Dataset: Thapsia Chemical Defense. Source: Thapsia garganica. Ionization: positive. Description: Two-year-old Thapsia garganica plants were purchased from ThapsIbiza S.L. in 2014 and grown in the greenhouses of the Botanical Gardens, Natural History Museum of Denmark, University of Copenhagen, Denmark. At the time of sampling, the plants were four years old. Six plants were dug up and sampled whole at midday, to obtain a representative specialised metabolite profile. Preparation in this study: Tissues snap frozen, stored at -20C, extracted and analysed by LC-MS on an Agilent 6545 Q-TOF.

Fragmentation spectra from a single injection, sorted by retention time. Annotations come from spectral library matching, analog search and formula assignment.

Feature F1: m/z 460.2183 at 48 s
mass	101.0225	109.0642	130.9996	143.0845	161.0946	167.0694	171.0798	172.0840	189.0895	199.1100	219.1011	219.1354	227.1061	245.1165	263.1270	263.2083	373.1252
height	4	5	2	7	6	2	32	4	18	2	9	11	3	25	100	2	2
label	-	C7H9O+	-	C11H11+	C11H13O+	-	C12H11O+	-	C12H13O2+	-	C13H15O3+	-	-	C15H17O3+	C15H19O4+	-	-
Interpretation: Ion C21H34NO10+, likely [M+NH4]+ of C21H30O10; structure open. Confidence 0.98.

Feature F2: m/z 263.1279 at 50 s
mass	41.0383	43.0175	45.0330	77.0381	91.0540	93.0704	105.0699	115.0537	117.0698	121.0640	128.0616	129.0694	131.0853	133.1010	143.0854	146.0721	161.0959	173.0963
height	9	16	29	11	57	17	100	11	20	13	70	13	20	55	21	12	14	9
label	C3H5+	C2H3O+	C2H5O+	C6H5+	C7H7+	C7H9+	C8H9+	C9H7+	C9H9+	C8H9O+	C10H8+•	C10H9+	C10H11+	C10H13+	C11H11+	C10H10O+•	C11H13O+	C12H13O+
Interpretation: Ion formula C15H19O4+; adduct and structure open. Confidence 1.00.

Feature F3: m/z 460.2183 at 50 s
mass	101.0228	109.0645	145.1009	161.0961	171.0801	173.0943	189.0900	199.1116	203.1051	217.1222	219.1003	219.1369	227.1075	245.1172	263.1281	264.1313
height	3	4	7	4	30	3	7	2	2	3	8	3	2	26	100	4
label	-	-	C11H13+	-	C12H11O+	-	C12H13O2+	-	-	-	C13H15O3+	-	-	C15H17O3+	C15H19O4+	-
Interpretation: Ion C21H34NO10+, likely [M+NH4]+ of C21H30O10; structure open. Confidence 0.99.

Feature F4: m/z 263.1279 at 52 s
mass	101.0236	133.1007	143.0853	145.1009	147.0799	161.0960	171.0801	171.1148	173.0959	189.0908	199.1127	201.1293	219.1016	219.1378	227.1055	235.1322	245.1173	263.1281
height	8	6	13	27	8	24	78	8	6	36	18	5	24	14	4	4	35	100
label	C4H5O3+	C10H13+	C11H11+	C11H13+	C10H11O+	C11H13O+	C12H11O+	-	C12H13O+	C12H13O2+	-	-	C13H15O3+	C14H19O2+	C15H15O2+	C14H19O3+	C15H17O3+	precursor
Interpretation: Ion formula C15H19O4+; adduct and structure open. Confidence 1.00.

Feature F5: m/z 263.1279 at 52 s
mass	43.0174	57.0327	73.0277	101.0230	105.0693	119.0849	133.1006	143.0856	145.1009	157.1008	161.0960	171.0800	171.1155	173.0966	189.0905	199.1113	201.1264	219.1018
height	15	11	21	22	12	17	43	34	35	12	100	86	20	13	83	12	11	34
label	C2H3O+	C3H5O+	C3H5O2+	C4H5O3+	C8H9+	C9H11+	C10H13+	C11H11+	C11H13+	C12H13+	C11H13O+	C12H11O+	C13H15+	C12H13O+	C12H13O2+	C14H15O+	C14H17O+	C13H15O3+
Interpretation: Ion formula C15H19O4+; adduct and structure open. Confidence 1.00.

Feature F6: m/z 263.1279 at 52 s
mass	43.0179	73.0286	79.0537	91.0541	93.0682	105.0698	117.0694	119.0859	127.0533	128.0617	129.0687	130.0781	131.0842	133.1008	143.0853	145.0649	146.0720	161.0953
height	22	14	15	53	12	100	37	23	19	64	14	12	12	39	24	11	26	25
label	C2H3O+	-	C6H7+	C7H7+	-	C8H9+	C9H9+	C9H11+	-	C10H8+•	C10H9+	C10H10+•	C10H11+	C10H13+	C11H11+	C10H9O+	C10H10O+•	C11H13O+
Interpretation: Level 3: related to the [M+H-2H2O]+ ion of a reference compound, C=C1C(=O)OC2C1CCC(C)C(CCC(=O)O)C2(C)O, with +O (+15.9949 Da). Ion formula C15H19O4+. The scaffold is a hypothesis. May be an in-source fragment of F3.

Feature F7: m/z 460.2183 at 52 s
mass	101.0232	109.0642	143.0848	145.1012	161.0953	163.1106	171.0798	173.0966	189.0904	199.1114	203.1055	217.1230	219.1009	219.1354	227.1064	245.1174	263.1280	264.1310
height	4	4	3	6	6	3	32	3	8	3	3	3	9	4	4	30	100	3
label	C4H5O3+	C7H9O+	-	C11H13+	C11H13O+	-	C12H11O+	-	C12H13O2+	-	-	-	C13H15O3+	-	C15H15O2+	C15H17O3+	C15H19O4+	-
Interpretation: Ion C21H34NO10+, likely [M+NH4]+ of C21H30O10; structure open. Confidence 0.99.

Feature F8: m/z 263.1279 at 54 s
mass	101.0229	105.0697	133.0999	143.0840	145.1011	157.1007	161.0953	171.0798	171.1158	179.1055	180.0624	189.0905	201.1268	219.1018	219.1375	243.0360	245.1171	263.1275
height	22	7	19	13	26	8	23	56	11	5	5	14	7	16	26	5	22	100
label	C4H5O3+	C8H9+	C10H13+	C11H11+	C11H13+	C12H13+	C11H13O+	C12H11O+	C13H15+	C11H15O2+	-	C12H13O2+	C14H17O+	C13H15O3+	C14H19O2+	-	C15H17O3+	precursor
Interpretation: Ion formula C15H19O4+; adduct and structure open. Confidence 1.00.

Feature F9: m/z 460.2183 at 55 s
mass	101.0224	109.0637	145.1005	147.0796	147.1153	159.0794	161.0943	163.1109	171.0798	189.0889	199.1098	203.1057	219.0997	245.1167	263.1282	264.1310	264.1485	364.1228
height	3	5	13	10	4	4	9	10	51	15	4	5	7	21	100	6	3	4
label	-	C7H9O+	C11H13+	C10H11O+	-	-	-	C11H15O+	C12H11O+	-	-	C13H15O2+	C13H15O3+	C15H17O3+	C15H19O4+	-	-	-
Interpretation: Ion C21H34NO10+, likely [M+NH4]+ of C21H30O10; structure open. Confidence 0.97.

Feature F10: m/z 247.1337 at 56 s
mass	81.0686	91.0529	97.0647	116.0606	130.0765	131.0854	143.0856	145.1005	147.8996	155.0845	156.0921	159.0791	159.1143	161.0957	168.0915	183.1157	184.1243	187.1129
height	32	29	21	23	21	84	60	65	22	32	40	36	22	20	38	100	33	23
label	C6H9+	C7H7+	C6H9O+	C9H8+•	C10H10+•	C10H11+	C11H11+	C11H13+	-	C12H11+	C12H12+•	C11H11O+	-	C11H13O+	-	C14H15+	C14H16+•	-
Interpretation: Ion formula C15H19O3+; adduct and structure open. Confidence 1.00.

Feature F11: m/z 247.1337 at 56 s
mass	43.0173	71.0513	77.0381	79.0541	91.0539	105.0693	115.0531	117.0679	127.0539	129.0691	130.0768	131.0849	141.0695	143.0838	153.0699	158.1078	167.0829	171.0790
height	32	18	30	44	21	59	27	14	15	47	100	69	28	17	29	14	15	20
label	C2H3O+	-	C6H5+	C6H7+	C7H7+	C8H9+	C9H7+	-	C10H7+	C10H9+	C10H10+•	C10H11+	C11H9+	-	C12H9+	C12H14+•	-	C12H11O+
Interpretation: Ion C15H19O3+, likely [M+H]+ of C15H18O3; structure open. Confidence 0.91.

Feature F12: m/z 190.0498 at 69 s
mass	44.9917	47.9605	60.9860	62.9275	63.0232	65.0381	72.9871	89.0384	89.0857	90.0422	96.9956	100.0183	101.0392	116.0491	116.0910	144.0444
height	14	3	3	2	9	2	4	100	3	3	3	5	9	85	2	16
label	-	-	-	-	C5H3+	C5H5+	-	C7H5+	-	-	-	-	C8H5+	C8H6N+	-	C9H6NO+
Interpretation: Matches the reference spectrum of Kynurenic acid. Formula C10H7NO3, ion [M+H]+, structure O=C(O)c1cc(=O)c2ccccc2[nH]1. (Organoheterocyclic compounds / Quinolines and derivatives)
